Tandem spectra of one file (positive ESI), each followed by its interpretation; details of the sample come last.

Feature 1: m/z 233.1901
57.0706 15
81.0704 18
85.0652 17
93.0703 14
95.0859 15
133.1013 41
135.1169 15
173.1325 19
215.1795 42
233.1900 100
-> Ion formula C16H25O+; adduct and structure open. Confidence 1.00. Elutes at 572 s.
Annotated peaks: 233.1900: C16H25O+ (precursor); 215.1795: C16H23+ loss of H2O; 173.1325: C13H17+ loss of C3H8O; 135.1169: C10H15+ loss of C6H10O; 133.1013: C10H13+; 95.0859: C7H11+; 93.0703: C7H9+; 85.0652: C5H9O+; 81.0704: C6H9+; 57.0706: C4H9+

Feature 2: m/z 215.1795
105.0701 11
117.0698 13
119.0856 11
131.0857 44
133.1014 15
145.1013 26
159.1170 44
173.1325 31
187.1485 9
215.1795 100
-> Ion formula C16H23+; adduct and structure open. Confidence 1.00. Co-elutes with scan 1, which gives this ion as a fragment: possibly formed in the source. Elutes at 569 s.
Annotated peaks: 215.1795: C16H23+ (precursor); 187.1485: C14H19+ loss of C2H4; 173.1325: C13H17+ loss of C3H6; 159.1170: C12H15+ loss of C4H8; 145.1013: C11H13+ loss of C5H10; 133.1014: C10H13+ loss of C6H10; 131.0857: C10H11+ loss of C6H12; 119.0856: C9H11+ loss of C7H12; 117.0698: C9H9+ loss of C7H14; 105.0701: C8H9+

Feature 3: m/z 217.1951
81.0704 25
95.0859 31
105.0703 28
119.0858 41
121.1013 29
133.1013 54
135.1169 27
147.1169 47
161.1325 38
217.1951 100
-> Ion formula C16H25+; adduct and structure open. Confidence 1.00. Elutes at 543 s.
Annotated peaks: 217.1951: C16H25+ (precursor); 161.1325: C12H17+ loss of C4H8; 147.1169: C11H15+ loss of C5H10; 135.1169: C10H15+ loss of C6H10; 133.1013: C10H13+ loss of C6H12; 121.1013: C9H13+ loss of C7H12; 119.0858: C9H11+ loss of C7H14; 105.0703: C8H9+; 95.0859: C7H11+; 81.0704: C6H9+

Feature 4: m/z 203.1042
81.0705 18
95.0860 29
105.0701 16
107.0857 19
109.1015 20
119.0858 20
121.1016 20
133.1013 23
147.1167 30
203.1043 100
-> Ion formula C11H16NaO2+; adduct and structure open. Confidence 0.91. Elutes at 538 s.
Annotated peaks: 203.1043: C11H16NaO2+ (precursor); 133.1013: C10H13+ loss of CH3NaO2; 121.1016: C9H13+ loss of C2H3NaO2; 119.0858: C9H11+ loss of C2H5NaO2; 109.1015: C8H13+ loss of C3H3NaO2; 107.0857: C8H11+ loss of C3H5NaO2; 105.0701: C8H9+ loss of C3H7NaO2; 95.0860: C7H11+; 81.0705: C6H9+

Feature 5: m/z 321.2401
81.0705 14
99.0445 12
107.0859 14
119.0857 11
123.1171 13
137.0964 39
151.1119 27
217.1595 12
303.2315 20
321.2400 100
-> Ion formula C18H34NaO3+; adduct and structure open. This ion alone may not settle the call. Confidence 0.98. Elutes at 637 s.
Annotated peaks: 321.2400: C18H34NaO3+ (precursor); 151.1119: C10H15O+; 137.0964: C9H13O+; 123.1171: C9H15+; 119.0857: C9H11+; 107.0859: C8H11+; 99.0445: C5H7O2+; 81.0705: C6H9+

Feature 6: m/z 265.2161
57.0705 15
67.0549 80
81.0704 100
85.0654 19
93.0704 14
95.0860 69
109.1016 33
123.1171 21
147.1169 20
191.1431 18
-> Ion formula C17H29O2+; adduct and structure open. Confidence 1.00. Elutes at 566 s.
Annotated peaks: 191.1431: C13H19O+ loss of C4H10O; 147.1169: C11H15+; 123.1171: C9H15+; 109.1016: C8H13+; 95.0860: C7H11+; 93.0704: C7H9+; 85.0654: C5H9O+; 81.0704: C6H9+; 67.0549: C5H7+; 57.0705: C4H9+

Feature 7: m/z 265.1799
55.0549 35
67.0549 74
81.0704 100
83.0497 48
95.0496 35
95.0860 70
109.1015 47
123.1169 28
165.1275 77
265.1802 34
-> Ion formula C16H25O3+; adduct and structure open. Confidence 1.00. Elutes at 572 s.
Annotated peaks: 265.1802: C16H25O3+ (precursor); 165.1275: C11H17O+; 123.1169: C9H15+; 109.1015: C8H13+; 95.0860: C7H11+; 95.0496: C6H7O+; 83.0497: C5H7O+; 81.0704: C6H9+; 67.0549: C5H7+; 55.0549: C4H7+

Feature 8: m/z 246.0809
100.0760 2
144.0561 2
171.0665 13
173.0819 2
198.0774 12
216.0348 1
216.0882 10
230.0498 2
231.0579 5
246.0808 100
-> Ion C11H12N5S+, likely [M+H]+ of C11H11N5S; structure open. Confidence 0.97. Elutes at 629 s.
Annotated peaks: 246.0808: C11H12N5S+ (precursor); 231.0579: C10H9N5S+•; 230.0498: C10H8N5S+ loss of CH4; 216.0348: C9H6N5S+ loss of C2H6; 198.0774: C10H8N5+ loss of CH4S; 173.0819: C9H9N4+ loss of C2H3NS; 171.0665: C9H7N4+ loss of C2H5NS; 144.0561: C8H6N3+

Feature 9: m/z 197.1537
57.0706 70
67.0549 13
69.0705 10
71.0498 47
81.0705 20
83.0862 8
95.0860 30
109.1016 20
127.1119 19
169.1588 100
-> Ion formula C12H21O2+; adduct and structure open. Confidence 1.00. Elutes at 640 s.
Annotated peaks: 169.1588: C11H21O+ loss of CO; 127.1119: C8H15O+ loss of C4H6O; 109.1016: C8H13+ loss of C4H8O2; 95.0860: C7H11+; 83.0862: C6H11+; 81.0705: C6H9+; 71.0498: C4H7O+; 69.0705: C5H9+; 67.0549: C5H7+; 57.0706: C4H9+

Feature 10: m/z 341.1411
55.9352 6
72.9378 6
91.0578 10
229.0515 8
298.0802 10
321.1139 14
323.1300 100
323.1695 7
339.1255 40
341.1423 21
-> No confident match or formula. Elutes at 569 s.

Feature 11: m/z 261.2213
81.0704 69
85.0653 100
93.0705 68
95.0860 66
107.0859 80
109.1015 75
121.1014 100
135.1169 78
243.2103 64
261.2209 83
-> Ion formula C18H29O+; adduct and structure open. Confidence 1.00. Elutes at 579 s.
Annotated peaks: 261.2209: C18H29O+ (precursor); 135.1169: C10H15+; 121.1014: C9H13+; 109.1015: C8H13+; 107.0859: C8H11+; 95.0860: C7H11+; 93.0705: C7H9+; 85.0653: C5H9O+; 81.0704: C6H9+

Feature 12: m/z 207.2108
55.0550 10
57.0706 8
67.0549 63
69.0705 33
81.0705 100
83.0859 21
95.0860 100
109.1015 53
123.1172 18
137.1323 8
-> Ion formula C15H27+; adduct and structure open. Confidence 1.00. Elutes at 643 s.
Annotated peaks: 137.1323: C10H17+ loss of C5H10; 123.1172: C9H15+ loss of C6H12; 109.1015: C8H13+ loss of C7H14; 95.0860: C7H11+; 83.0859: C6H11+; 81.0705: C6H9+; 69.0705: C5H9+; 67.0549: C5H7+; 57.0706: C4H9+; 55.0550: C4H7+

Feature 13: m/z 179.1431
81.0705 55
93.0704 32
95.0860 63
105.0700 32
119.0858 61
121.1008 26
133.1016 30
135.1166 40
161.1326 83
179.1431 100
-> Ion formula C12H19O+; adduct and structure open. Confidence 1.00. Elutes at 620 s.
Annotated peaks: 179.1431: C12H19O+ (precursor); 161.1326: C12H17+ loss of H2O; 135.1166: C10H15+ loss of C2H4O; 133.1016: C10H13+ loss of C2H6O; 121.1008: C9H13+ loss of C3H6O; 119.0858: C9H11+ loss of C3H8O; 105.0700: C8H9+ loss of C4H10O; 95.0860: C7H11+ loss of C5H8O; 93.0704: C7H9+ loss of C5H10O; 81.0705: C6H9+ loss of C6H10O

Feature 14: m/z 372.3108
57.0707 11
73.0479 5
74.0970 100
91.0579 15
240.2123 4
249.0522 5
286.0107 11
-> Ion formula C21H42NO4+; adduct and structure open. Confidence 0.99. Elutes at 584 s.
Annotated peaks: 74.0970: C4H12N+; 57.0707: C4H9+

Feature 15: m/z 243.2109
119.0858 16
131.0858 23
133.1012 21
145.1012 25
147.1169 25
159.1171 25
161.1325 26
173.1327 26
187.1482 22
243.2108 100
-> Ion formula C18H27+; adduct and structure open. Confidence 1.00. Elutes at 576 s.
Annotated peaks: 243.2108: C18H27+ (precursor); 187.1482: C14H19+ loss of C4H8; 173.1327: C13H17+ loss of C5H10; 161.1325: C12H17+ loss of C6H10; 159.1171: C12H15+ loss of C6H12; 147.1169: C11H15+ loss of C7H12; 145.1012: C11H13+ loss of C7H14; 133.1012: C10H13+; 131.0858: C10H11+; 119.0858: C9H11+

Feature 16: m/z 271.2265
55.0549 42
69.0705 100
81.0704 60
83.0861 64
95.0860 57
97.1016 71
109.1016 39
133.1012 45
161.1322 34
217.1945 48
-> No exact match. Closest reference: 16-hydroxypalmitic acid, O=C(O)CCCCCCCCCCCCCCCO ([M+H]+ 273.2424), shifted by -2.0157 (-H2). (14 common, 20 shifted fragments) So [M+H]+ of C16H30O3. Reads as two fewer hydrogens (one more ring or double bond). Treat the relationship as a lead only. Elutes at 546 s.
Annotated peaks: 133.1012: C10H13+; 109.1016: C8H13+; 97.1016: C7H13+; 95.0860: C7H11+; 83.0861: C6H11+; 81.0704: C6H9+; 69.0705: C5H9+; 55.0549: C4H7+

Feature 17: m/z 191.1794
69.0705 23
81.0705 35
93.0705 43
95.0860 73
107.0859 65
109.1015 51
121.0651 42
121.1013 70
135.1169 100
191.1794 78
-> Ion formula C14H23+; adduct and structure open. Confidence 1.00. Elutes at 610 s.
Annotated peaks: 191.1794: C14H23+ (precursor); 135.1169: C10H15+ loss of C4H8; 121.1013: C9H13+ loss of C5H10; 109.1015: C8H13+ loss of C6H10; 107.0859: C8H11+ loss of C6H12; 95.0860: C7H11+ loss of C7H12; 93.0705: C7H9+ loss of C7H14; 81.0705: C6H9+; 69.0705: C5H9+

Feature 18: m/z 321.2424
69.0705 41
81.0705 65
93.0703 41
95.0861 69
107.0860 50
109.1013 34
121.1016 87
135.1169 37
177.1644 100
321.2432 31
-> Ion formula C20H33O3+; adduct and structure open. Confidence 1.00. Elutes at 588 s.
Annotated peaks: 321.2432: C20H33O3+ (precursor); 177.1644: C13H21+; 135.1169: C10H15+; 121.1016: C9H13+; 109.1013: C8H13+; 107.0860: C8H11+; 95.0861: C7H11+; 93.0703: C7H9+; 81.0705: C6H9+; 69.0705: C5H9+

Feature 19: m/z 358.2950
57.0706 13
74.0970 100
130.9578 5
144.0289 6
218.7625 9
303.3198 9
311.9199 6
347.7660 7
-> Ion formula C20H40NO4+; adduct and structure open. Confidence 0.96. Elutes at 623 s.
Annotated peaks: 74.0970: C4H12N+; 57.0706: C4H9+

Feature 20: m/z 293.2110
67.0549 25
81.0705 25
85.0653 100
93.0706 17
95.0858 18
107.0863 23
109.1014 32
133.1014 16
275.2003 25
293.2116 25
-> Ion formula C18H29O3+; adduct and structure open. Confidence 1.00. Elutes at 568 s.
Annotated peaks: 293.2116: C18H29O3+ (precursor); 275.2003: C18H27O2+ loss of H2O; 133.1014: C10H13+; 109.1014: C8H13+; 107.0863: C8H11+; 95.0858: C7H11+; 93.0706: C7H9+; 85.0653: C5H9O+; 81.0705: C6H9+; 67.0549: C5H7+

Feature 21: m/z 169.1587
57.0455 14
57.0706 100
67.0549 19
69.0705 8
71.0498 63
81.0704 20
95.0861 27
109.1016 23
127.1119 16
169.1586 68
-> Ion formula C11H21O+; adduct and structure open. May be an in-source fragment. Confidence 1.00. Elutes at 641 s.
Annotated peaks: 169.1586: C11H21O+ (precursor); 127.1119: C8H15O+ loss of C3H6; 109.1016: C8H13+ loss of C3H8O; 95.0861: C7H11+ loss of C4H10O; 81.0704: C6H9+ loss of C5H12O; 71.0498: C4H7O+ loss of C7H14; 69.0705: C5H9+; 67.0549: C5H7+; 57.0706: C4H9+

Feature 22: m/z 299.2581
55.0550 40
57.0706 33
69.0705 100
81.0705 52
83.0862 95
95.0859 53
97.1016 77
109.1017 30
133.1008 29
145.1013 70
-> Ion formula C18H35O3+; adduct and structure open. Confidence 1.00. Elutes at 634 s.
Annotated peaks: 145.1013: C11H13+; 133.1008: C10H13+; 109.1017: C8H13+; 97.1016: C7H13+; 95.0859: C7H11+; 83.0862: C6H11+; 81.0705: C6H9+; 69.0705: C5H9+; 57.0706: C4H9+; 55.0550: C4H7+

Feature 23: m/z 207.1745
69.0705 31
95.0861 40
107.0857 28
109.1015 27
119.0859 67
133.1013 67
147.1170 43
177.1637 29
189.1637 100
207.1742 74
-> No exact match. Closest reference: 12-Hydroxy lauric acid, O=C(O)CCCCCCCCCCCO ([M+H-2H2O]+ 181.1587), shifted by +26.0157 (+C2H2). 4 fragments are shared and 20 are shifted. Ion formula C14H23O+. Most simply C2H2 more (two carbons and a double bond), position undetermined. The link is tentative. Elutes at 628 s.
Annotated peaks: 207.1742: C14H23O+ (precursor); 189.1637: C14H21+ loss of H2O; 147.1170: C11H15+ loss of C3H8O; 133.1013: C10H13+ loss of C4H10O; 119.0859: C9H11+ loss of C5H12O; 109.1015: C8H13+ loss of C6H10O; 107.0857: C8H11+; 95.0861: C7H11+; 69.0705: C5H9+

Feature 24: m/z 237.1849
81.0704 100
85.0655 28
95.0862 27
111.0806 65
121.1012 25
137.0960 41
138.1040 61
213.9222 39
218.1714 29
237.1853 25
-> Ion formula C15H25O2+; adduct and structure open. Confidence 1.00. Elutes at 559 s.
Annotated peaks: 237.1853: C15H25O2+ (precursor); 137.0960: C9H13O+; 121.1012: C9H13+; 111.0806: C7H11O+; 95.0862: C7H11+; 85.0655: C5H9O+; 81.0704: C6H9+

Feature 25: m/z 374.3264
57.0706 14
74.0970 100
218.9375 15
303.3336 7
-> Ion formula C21H44NO4+; adduct and structure open. Confidence 0.92. Elutes at 625 s.
Annotated peaks: 74.0970: C4H12N+; 57.0706: C4H9+

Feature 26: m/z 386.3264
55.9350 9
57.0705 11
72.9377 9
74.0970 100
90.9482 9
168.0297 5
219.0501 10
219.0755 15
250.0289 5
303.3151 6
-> Ion formula C22H44NO4+; adduct and structure open. Confidence 0.94. Elutes at 541 s.
Annotated peaks: 74.0970: C4H12N+; 57.0705: C4H9+

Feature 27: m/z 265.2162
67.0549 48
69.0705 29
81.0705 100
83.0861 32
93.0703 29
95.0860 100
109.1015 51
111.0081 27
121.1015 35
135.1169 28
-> Ion formula C17H29O2+; adduct and structure open. Confidence 1.00. Elutes at 588 s.
Annotated peaks: 135.1169: C10H15+; 121.1015: C9H13+; 109.1015: C8H13+; 95.0860: C7H11+; 93.0703: C7H9+; 83.0861: C6H11+; 81.0705: C6H9+; 69.0705: C5H9+; 67.0549: C5H7+

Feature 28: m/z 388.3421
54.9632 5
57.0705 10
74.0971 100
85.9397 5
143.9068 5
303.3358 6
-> Ion formula C22H46NO4+; adduct and structure open. Confidence 0.94. Elutes at 569 s.
Annotated peaks: 74.0971: C4H12N+; 57.0705: C4H9+

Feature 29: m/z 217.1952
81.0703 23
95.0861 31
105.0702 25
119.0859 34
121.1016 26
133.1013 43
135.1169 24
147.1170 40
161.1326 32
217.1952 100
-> Ion formula C16H25+; adduct and structure open. Confidence 1.00. Elutes at 641 s.
Annotated peaks: 217.1952: C16H25+ (precursor); 161.1326: C12H17+ loss of C4H8; 147.1170: C11H15+ loss of C5H10; 135.1169: C10H15+ loss of C6H10; 133.1013: C10H13+ loss of C6H12; 121.1016: C9H13+ loss of C7H12; 119.0859: C9H11+ loss of C7H14; 105.0702: C8H9+; 95.0861: C7H11+; 81.0703: C6H9+

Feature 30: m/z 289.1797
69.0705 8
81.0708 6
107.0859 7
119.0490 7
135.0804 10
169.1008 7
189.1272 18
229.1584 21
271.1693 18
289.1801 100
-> Ion formula C18H25O3+; adduct and structure open. Confidence 0.98. Elutes at 586 s.
Chance of each structure for C18H24O3 [M+H]+: CC=C(C)C(=O)OC(C)c1ccc2c(c1)CCC(C)(C)O2 0.12; CC12CC=CCC1C1CCC(=O)C(CCC(=O)O)=C1CC2 0.03; not listed 0.85
Annotated peaks: 289.1801: C18H25O3+ (precursor); 271.1693: C18H23O2+ loss of H2O; 229.1584: C16H21O+ loss of C2H4O2; 189.1272: C13H17O+; 169.1008: C13H13+; 135.0804: C9H11O+; 119.0490: C8H7O+; 107.0859: C8H11+; 81.0708: C6H9+; 69.0705: C5H9+

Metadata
Source: Fischerella muscicola PCC 7414
Mass spectrometer: Q Exactive HF
Run details: material: culture supernatant; setting: shaking flask culture; extract: solid phase extraction
Data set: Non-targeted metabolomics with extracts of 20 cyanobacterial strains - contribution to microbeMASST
